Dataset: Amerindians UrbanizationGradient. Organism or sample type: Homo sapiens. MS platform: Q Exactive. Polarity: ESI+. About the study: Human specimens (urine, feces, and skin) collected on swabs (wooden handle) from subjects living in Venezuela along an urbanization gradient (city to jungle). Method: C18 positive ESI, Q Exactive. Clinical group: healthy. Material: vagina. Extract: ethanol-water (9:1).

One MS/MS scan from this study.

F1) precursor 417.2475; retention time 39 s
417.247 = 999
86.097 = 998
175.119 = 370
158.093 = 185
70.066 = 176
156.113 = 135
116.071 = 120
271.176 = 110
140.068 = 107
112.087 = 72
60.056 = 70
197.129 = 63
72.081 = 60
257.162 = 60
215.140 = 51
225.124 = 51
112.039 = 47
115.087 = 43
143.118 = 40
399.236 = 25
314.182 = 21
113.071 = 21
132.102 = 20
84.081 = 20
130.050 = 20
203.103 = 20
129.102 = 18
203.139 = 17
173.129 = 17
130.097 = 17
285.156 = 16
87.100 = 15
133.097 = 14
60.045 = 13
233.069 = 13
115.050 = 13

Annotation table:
F1 (417.2475): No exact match. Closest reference: isoleucylarginine, CCC(C)C(N)C(=O)NC(CCCN=C(N)N)C(=O)O ([M+H]+ 288.2030), shifted by +129.0426 (+C5H7NO3). Formula C17H32N6O6, [M+H]+. Likely change: a glutamyl residue added. The scaffold is a hypothesis.
